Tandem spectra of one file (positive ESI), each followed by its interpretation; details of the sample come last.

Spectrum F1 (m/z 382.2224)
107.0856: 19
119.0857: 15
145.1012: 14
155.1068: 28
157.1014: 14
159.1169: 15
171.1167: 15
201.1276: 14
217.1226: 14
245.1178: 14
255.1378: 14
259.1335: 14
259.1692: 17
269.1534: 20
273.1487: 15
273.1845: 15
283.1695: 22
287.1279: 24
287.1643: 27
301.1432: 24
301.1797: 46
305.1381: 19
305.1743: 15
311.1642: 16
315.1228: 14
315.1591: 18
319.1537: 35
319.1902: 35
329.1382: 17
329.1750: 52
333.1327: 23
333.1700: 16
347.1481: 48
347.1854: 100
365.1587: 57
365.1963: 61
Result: C20H32NO6+; most likely C20H28O6 as [M+NH4]+. No structure assigned. Estimated probability 0.98. Elutes at 7.2 min.
Fragment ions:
107.0856 C8H11+
119.0857 C9H11+
145.1012 C11H13+
155.1068 C9H15O2+
157.1014 C12H13+
159.1169 C12H15+
171.1167 C13H15+
201.1276 C14H17O+
217.1226 C14H17O2+
255.1378 C17H19O2+
259.1692 C17H23O2+
269.1534 C18H21O2+
273.1487 C17H21O3+
273.1845 C18H25O2+
283.1695 C19H23O2+ (CH9NO4 lost)
287.1279 C17H19O4+ (C3H13NO2 lost)
287.1643 C18H23O3+ (C2H9NO3 lost)
301.1432 C18H21O4+ (C2H11NO2 lost)
301.1797 C19H25O3+ (CH7NO3 lost)
305.1381 C17H21O5+ (C3H11NO lost)
305.1743 C18H25O4+ (C2H7NO2 lost)
311.1642 C20H23O3+ (H9NO3 lost)
315.1591 C19H23O4+ (CH9NO2 lost)
319.1537 C18H23O5+ (C2H9NO lost)
319.1902 C19H27O4+ (CH5NO2 lost)
329.1750 C20H25O4+ (2 H2O + NH3 lost)
333.1700 C19H25O5+ (CH7NO lost)
347.1854 C20H27O5+ (H2O + NH3 lost)
365.1963 C20H29O6+ (NH3 lost)

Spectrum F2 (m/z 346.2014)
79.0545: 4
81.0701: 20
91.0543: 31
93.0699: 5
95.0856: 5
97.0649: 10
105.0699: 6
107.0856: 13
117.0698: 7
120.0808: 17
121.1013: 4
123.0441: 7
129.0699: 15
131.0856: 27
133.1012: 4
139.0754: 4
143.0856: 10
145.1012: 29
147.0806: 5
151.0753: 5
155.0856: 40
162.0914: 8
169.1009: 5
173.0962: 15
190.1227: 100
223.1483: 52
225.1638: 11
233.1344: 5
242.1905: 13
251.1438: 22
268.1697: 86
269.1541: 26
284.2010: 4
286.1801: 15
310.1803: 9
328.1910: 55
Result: The ion is C20H28NO4+. Estimated probability 1.00. Elutes at 7.3 min.
Fragment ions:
81.0701 C6H9+
91.0543 C7H7+
93.0699 C7H9+
95.0856 C7H11+
97.0649 C6H9O+
105.0699 C8H9+
107.0856 C8H11+
117.0698 C9H9+
120.0808 C8H10N+
123.0441 C7H7O2+
129.0699 C10H9+
131.0856 C10H11+
133.1012 C10H13+
143.0856 C11H11+
145.1012 C11H13+
147.0806 C10H11O+
151.0753 C9H11O2+
155.0856 C12H11+
162.0914 C10H12NO+
169.1009 C13H13+
173.0962 C12H13O+
190.1227 C12H16NO+
223.1483 C17H19+
225.1638 C17H21+
242.1905 C17H24N+
251.1438 C18H19O+ (C2H9NO3 lost)
268.1697 C18H22NO+ (C2H6O3 lost)
269.1541 C18H21O2+ (C2H7NO2 lost)
286.1801 C18H24NO2+ (C2H4O2 lost)
310.1803 C20H24NO2+ (2 H2O lost)
328.1910 C20H26NO3+ (H2O lost)

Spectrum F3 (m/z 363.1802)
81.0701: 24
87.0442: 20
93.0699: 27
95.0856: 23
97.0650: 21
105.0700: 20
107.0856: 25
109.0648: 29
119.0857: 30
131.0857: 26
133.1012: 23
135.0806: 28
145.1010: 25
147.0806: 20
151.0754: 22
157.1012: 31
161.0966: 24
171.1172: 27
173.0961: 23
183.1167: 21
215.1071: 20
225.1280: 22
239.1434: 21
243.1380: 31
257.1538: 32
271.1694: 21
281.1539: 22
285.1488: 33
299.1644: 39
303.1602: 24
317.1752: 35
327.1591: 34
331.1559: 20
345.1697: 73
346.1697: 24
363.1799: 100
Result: The ion is C20H27O6+. Estimated probability 1.00. Elutes at 7.2 min.
Fragment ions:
81.0701 C6H9+
87.0442 C4H7O2+
93.0699 C7H9+
95.0856 C7H11+
97.0650 C6H9O+
105.0700 C8H9+
107.0856 C8H11+
109.0648 C7H9O+
119.0857 C9H11+
131.0857 C10H11+
133.1012 C10H13+
135.0806 C9H11O+
145.1010 C11H13+
147.0806 C10H11O+
151.0754 C9H11O2+
157.1012 C12H13+
161.0966 C11H13O+
171.1172 C13H15+
173.0961 C12H13O+
183.1167 C14H15+
215.1071 C14H15O2+
225.1280 C16H17O+
239.1434 C17H19O+
243.1380 C16H19O2+
257.1538 C17H21O2+
271.1694 C18H23O2+ (C2H4O4 lost)
281.1539 C19H21O2+ (CH6O4 lost)
285.1488 C18H21O3+ (C2H6O3 lost)
299.1644 C19H23O3+ (CH2O2 + H2O lost)
303.1602 C18H23O4+ (C2H4O2 lost)
317.1752 C19H25O4+ (CH2O2 lost)
327.1591 C20H23O4+ (2 H2O lost)
345.1697 C20H25O5+ (H2O lost)
363.1799 C20H27O6+ (precursor)

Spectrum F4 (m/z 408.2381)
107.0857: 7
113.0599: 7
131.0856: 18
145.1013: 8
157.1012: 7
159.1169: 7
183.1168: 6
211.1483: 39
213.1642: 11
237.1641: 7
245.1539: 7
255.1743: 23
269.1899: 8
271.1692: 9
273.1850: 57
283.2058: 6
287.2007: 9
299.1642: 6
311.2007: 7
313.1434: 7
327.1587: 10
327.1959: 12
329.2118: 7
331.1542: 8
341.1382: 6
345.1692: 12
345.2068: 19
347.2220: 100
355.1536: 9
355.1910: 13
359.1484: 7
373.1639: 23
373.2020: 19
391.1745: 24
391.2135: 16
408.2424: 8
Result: C22H34NO6+; most likely C22H30O6 as [M+NH4]+. No structure assigned. Estimated probability 0.99. Elutes at 7.2 min.
Fragment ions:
107.0857 C8H11+
113.0599 C6H9O2+
131.0856 C10H11+
145.1013 C11H13+
157.1012 C12H13+
159.1169 C12H15+
183.1168 C14H15+
211.1483 C16H19+
213.1642 C16H21+
245.1539 C16H21O2+
255.1743 C18H23O+
269.1899 C19H25O+
271.1692 C18H23O2+
273.1850 C18H25O2+
283.2058 C20H27O+
287.2007 C19H27O2+
299.1642 C19H23O3+
311.2007 C21H27O2+ (CH7NO4 lost)
313.1434 C19H21O4+ (C3H13NO2 lost)
327.1587 C20H23O4+ (C2H11NO2 lost)
327.1959 C21H27O3+ (CH7NO3 lost)
329.2118 C21H29O3+ (CH5NO3 lost)
331.1542 C19H23O5+ (C3H11NO lost)
345.1692 C20H25O5+ (C2H9NO lost)
345.2068 C21H29O4+ (CH5NO2 lost)
347.2220 C21H31O4+ (CH3NO2 lost)
355.1910 C22H27O4+ (2 H2O + NH3 lost)
373.2020 C22H29O5+ (H2O + NH3 lost)
408.2424 C22H34NO6+ (precursor)

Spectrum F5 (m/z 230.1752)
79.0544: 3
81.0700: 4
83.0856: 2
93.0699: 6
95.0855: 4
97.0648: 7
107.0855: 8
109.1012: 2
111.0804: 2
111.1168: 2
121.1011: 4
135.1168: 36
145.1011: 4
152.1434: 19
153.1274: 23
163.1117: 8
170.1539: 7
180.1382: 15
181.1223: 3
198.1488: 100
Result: C12H24NO3+; most likely C12H23NO3 as [M+H]+. No structure assigned. Likely class: Fatty Acyls. Estimated probability 1.00. Elutes at 7.3 min.
Fragment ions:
81.0700 C6H9+
93.0699 C7H9+
95.0855 C7H11+
97.0648 C6H9O+
107.0855 C8H11+
135.1168 C10H15+ (C2H9NO3 lost)
152.1434 C10H18N+ (C2H6O3 lost)
153.1274 C10H17O+ (C2H7NO2 lost)
163.1117 C11H15O+ (CH9NO2 lost)
170.1539 C10H20NO+ (C2H4O2 lost)
180.1382 C11H18NO+ (CH6O2 lost)
198.1488 C11H20NO2+ (CH4O lost)

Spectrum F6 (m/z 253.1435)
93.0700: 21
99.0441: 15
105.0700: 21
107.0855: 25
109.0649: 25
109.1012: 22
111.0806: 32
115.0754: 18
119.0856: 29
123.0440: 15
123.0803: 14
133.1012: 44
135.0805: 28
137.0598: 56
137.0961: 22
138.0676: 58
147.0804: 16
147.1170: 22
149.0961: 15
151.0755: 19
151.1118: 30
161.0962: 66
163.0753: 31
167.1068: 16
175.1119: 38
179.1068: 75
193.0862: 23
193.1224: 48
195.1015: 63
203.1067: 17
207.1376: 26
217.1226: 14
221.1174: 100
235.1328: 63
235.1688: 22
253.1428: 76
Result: The ion is C14H21O4+. Estimated probability 1.00. Elutes at 7.2 min.
Fragment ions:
93.0700 C7H9+
99.0441 C5H7O2+
105.0700 C8H9+
107.0855 C8H11+
109.0649 C7H9O+
109.1012 C8H13+
111.0806 C7H11O+
115.0754 C6H11O2+
119.0856 C9H11+
123.0440 C7H7O2+
123.0803 C8H11O+
133.1012 C10H13+
135.0805 C9H11O+
137.0598 C8H9O2+
137.0961 C9H13O+
138.0676 C8H10O2+•
147.0804 C10H11O+
147.1170 C11H15+
149.0961 C10H13O+
151.0755 C9H11O2+
151.1118 C10H15O+
161.0962 C11H13O+ (C3H8O3 lost)
163.0753 C10H11O2+ (C4H10O2 lost)
167.1068 C10H15O2+ (C4H6O2 lost)
175.1119 C12H15O+ (C2H6O3 lost)
179.1068 C11H15O2+ (C3H6O2 lost)
193.0862 C11H13O3+ (C3H8O lost)
193.1224 C12H17O2+ (C2H4O2 lost)
195.1015 C11H15O3+ (C3H6O lost)
203.1067 C13H15O2+ (CH6O2 lost)
207.1376 C13H19O2+ (CH2O2 lost)
217.1226 C14H17O2+ (2 H2O lost)
221.1174 C13H17O3+ (CH4O lost)
235.1328 C14H19O3+ (H2O lost)
253.1428 C14H21O4+ (precursor)

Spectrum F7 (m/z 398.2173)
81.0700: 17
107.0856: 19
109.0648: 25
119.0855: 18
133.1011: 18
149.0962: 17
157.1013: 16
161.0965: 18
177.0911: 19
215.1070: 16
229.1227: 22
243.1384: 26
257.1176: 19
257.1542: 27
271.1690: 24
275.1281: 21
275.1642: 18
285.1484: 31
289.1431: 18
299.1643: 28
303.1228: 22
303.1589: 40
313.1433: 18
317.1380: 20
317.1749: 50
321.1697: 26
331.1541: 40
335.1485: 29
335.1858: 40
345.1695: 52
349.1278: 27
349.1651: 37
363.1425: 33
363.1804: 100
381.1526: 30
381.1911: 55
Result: C20H32NO7+; most likely C20H28O7 as [M+NH4]+. No structure assigned. Estimated probability 0.95. Elutes at 7.2 min.
Fragment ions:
81.0700 C6H9+
107.0856 C8H11+
109.0648 C7H9O+
119.0855 C9H11+
133.1011 C10H13+
149.0962 C10H13O+
157.1013 C12H13+
161.0965 C11H13O+
177.0911 C11H13O2+
215.1070 C14H15O2+
257.1542 C17H21O2+
271.1690 C18H23O2+
275.1642 C17H23O3+
285.1484 C18H21O3+
289.1431 C17H21O4+
299.1643 C19H23O3+ (CH9NO4 lost)
303.1228 C17H19O5+ (C3H13NO2 lost)
303.1589 C18H23O4+ (C2H9NO3 lost)
313.1433 C19H21O4+ (CH11NO3 lost)
317.1380 C18H21O5+ (C2H11NO2 lost)
317.1749 C19H25O4+ (CH7NO3 lost)
321.1697 C18H25O5+ (C2H7NO2 lost)
331.1541 C19H23O5+ (CH9NO2 lost)
335.1485 C18H23O6+ (C2H9NO lost)
335.1858 C19H27O5+ (CH5NO2 lost)
345.1695 C20H25O5+ (2 H2O + NH3 lost)
349.1651 C19H25O6+ (CH7NO lost)
363.1804 C20H27O6+ (H2O + NH3 lost)
381.1911 C20H29O7+ (NH3 lost)

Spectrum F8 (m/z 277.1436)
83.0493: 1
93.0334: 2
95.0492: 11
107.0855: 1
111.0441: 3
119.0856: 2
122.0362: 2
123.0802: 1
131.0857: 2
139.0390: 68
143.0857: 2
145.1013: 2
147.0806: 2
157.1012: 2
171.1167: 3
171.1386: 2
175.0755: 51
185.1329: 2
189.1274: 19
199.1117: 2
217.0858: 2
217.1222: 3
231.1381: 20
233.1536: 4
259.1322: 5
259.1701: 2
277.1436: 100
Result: The ion is C16H21O4+. Estimated probability 1.00. Elutes at 7.3 min.
Fragment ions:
95.0492 C6H7O+
139.0390 C7H7O3+
175.0755 C11H11O2+
189.1274 C13H17O+ (C3H4O3 lost)
217.1222 C14H17O2+ (C2H4O2 lost)
231.1381 C15H19O2+ (CH2O2 lost)
233.1536 C15H21O2+ (CO2 lost)
259.1322 C16H19O3+ (H2O lost)
277.1436 C16H21O4+ (precursor)

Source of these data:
Source given for the study: Ocean Environmental Samples
Instrument: Q Exactive
Method: Q Exactive LC-MS
Study: 220420 PlumesBlooms EnvMetabOrbi
Tags: Ocean
Repository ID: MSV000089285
